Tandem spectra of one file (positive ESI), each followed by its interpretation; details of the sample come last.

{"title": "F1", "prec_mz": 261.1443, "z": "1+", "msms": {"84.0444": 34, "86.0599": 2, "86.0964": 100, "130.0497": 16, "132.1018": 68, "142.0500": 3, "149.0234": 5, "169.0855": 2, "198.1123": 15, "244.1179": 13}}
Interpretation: Putatively gamma-Glutamylleucine (C11H20N2O5, [M+H]+): CC(C)CC(NC(=O)CCC(N)C(=O)O)C(=O)O Stereochemistry is not determined. RT 1.0 min.

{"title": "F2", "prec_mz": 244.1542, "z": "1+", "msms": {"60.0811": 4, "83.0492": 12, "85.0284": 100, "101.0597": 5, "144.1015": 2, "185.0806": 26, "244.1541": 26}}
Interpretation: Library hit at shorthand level: CAR 5:1 | C12H22NO4 | [M]+. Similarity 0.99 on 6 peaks. RT 1.1 min.

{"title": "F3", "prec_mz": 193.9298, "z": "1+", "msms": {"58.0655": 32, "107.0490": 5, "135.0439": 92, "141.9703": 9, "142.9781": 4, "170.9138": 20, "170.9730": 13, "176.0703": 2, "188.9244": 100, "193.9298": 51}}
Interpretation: No annotation. RT 1.3 min.

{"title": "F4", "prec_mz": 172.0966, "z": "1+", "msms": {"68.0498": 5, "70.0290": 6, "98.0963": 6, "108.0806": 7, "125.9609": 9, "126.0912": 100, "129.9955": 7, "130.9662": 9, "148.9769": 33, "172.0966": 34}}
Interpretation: The ion is C8H14NO3+. RT 1.4 min.

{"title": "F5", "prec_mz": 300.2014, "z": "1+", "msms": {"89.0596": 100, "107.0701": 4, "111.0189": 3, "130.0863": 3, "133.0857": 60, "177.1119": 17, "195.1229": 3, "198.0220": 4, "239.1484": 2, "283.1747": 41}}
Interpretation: Hexaethylene glycol, OCCOCCOCCOCCOCCOCCO; C12H26O7, [M+NH4]+. No standard was run. Class: Organooxygen compounds. RT 1.6 min.
Candidates for C12H26O7 [M+NH4]+, with the chance of each: Hexaethylene glycol, OCCOCCOCCOCCOCCOCCO, p=0.94; something else, p=0.06

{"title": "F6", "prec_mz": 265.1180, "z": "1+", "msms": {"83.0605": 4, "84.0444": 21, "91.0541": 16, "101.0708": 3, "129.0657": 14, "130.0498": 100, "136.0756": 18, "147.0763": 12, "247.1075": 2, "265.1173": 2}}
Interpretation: Neutral formula C13H16N2O4 ([M+H]+); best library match Phenylacetylglutamine, SMILES NC(=O)CCC(NC(=O)Cc1ccccc1)C(=O)O. Belongs to Organic acids and derivatives > Carboxylic acids and derivatives. RT 1.7 min.

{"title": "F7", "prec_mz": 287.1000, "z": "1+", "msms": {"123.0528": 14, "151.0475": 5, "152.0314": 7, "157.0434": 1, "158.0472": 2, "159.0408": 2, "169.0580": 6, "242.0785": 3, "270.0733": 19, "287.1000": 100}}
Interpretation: [M+Na]+ of Phenylacetylglutamine (C13H16N2O4); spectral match. NC(=O)CCC(NC(=O)Cc1ccccc1)C(=O)O. (Organic acids and derivatives > Carboxylic acids and derivatives). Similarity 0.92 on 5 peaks. RT 1.7 min.

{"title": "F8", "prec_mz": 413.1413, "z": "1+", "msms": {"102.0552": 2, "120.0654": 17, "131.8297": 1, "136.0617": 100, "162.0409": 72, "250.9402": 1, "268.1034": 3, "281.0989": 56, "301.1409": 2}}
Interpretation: Level 2: N6-Threonylcarbamoyladenosine | C15H20N6O8 | [M+H]+ | N(C(=O)NC(C(=O)O)C(C)O)c1ncnc2c1ncn2C1OC(CO)C(O)C1O. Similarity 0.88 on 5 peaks. RT 1.9 min.

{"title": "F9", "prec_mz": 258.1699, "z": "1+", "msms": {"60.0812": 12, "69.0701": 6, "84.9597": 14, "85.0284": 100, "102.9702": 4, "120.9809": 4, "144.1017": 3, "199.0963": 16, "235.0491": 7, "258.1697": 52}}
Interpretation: acylcarnitine; CAR 6:1; C13H23NO4; [M+H]+. RT 1.9 min.

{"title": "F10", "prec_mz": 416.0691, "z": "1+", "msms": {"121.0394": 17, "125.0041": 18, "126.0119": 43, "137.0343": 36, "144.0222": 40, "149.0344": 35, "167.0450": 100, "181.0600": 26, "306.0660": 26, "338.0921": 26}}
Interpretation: Likely formula C14H17N5O6S2 ([M+H]+, ion C14H18N5O6S2+). RT 2.1 min.

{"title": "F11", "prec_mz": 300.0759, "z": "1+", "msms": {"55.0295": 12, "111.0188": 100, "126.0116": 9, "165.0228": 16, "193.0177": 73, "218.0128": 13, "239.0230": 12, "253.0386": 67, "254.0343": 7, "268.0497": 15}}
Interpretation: Best ion formula, uncertain: C10H14N5O4S+. RT 2.1 min.

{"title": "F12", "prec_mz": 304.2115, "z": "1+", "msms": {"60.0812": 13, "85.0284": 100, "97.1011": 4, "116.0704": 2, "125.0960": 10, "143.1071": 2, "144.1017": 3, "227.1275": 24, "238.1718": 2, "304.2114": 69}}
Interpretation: [M+H]+ of CAR 8:0;O, C15H29NO5 (rule-based lipid annotation). Only the carbons, unsaturation and extra oxygens of the chain are known. RT 2.2 min.

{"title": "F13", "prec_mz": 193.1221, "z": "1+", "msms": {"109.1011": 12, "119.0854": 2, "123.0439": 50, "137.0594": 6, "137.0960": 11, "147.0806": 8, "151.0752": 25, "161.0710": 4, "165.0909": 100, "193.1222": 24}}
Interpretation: The ion is C12H17O2+. RT 2.2 min.

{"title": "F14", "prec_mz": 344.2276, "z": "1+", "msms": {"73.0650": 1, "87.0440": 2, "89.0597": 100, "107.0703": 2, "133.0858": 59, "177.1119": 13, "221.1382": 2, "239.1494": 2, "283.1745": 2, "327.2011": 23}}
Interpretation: heptaethylene glycol, OCCOCCOCCOCCOCCOCCOCCO; C14H30O8, [M+NH4]+. No standard was run. Class: Organooxygen compounds. RT 2.3 min.
Candidates for C14H30O8 [M+NH4]+, with the chance of each: heptaethylene glycol, OCCOCCOCCOCCOCCOCCOCCO, p=0.96; something else, p=0.04

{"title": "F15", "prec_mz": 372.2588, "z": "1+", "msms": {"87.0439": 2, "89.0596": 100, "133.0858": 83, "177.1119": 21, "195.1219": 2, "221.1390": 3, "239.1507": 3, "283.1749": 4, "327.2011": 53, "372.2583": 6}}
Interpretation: Likely formula C16H34O8 ([M+NH4]+, ion C16H38NO8+). Class: Organooxygen compounds. RT 2.3 min.
Candidates for C16H34O8 [M+NH4]+, with the chance of each: CCOCCOCCOCCOCCOCCOCCOCCO, p=0.20; something else, p=0.80

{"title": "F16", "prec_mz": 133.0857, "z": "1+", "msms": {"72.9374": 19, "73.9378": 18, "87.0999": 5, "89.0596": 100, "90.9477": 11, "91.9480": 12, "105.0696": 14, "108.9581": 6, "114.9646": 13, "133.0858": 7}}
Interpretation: The ion is C6H13O3+. Possibly formed in the source. RT 2.3 min.

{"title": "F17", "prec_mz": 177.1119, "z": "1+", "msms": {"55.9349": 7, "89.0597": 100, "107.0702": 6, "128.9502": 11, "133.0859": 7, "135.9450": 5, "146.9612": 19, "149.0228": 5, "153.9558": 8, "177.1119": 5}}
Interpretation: The ion is C8H17O4+. RT 2.3 min.

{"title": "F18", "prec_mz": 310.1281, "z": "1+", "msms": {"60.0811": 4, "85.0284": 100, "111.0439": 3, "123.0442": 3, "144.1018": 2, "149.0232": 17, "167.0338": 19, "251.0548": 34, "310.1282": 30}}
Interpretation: The ion is C15H20NO6+. RT 2.3 min.

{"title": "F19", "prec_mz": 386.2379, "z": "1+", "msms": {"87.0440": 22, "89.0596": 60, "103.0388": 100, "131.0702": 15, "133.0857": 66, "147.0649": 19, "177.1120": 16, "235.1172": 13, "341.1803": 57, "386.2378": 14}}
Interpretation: Likely formula C16H32O9 ([M+NH4]+, ion C16H36NO9+). RT 2.3 min.
Candidates for C16H32O9 [M+NH4]+, with the chance of each: CCOC(=O)COCCOCCOCCOCCOCCOCCO, p=0.14; something else, p=0.86

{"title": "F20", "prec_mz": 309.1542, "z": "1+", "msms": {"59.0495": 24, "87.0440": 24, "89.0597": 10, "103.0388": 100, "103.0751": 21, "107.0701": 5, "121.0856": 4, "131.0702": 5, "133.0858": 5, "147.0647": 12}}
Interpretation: Best ion formula, uncertain: C13H25O8+. RT 2.4 min.

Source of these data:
Species: Homo sapiens
Mass spectrometer: Q Exactive
Preparation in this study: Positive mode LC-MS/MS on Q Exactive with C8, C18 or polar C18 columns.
Study design: Plasma and cerebrospinal fluid from people with HIV-associated neurocognitive disorder were analysed on a Q Exactive with three different LC columns (C8, C18, polar C18). The design is a column comparison test rather than a biological comparison.
Sample metadata: method: positive mode, C18 column, Q Exactive
Title: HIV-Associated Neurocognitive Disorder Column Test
Tags: HIV, plasma, CSF, C18, C18 polar
Accession: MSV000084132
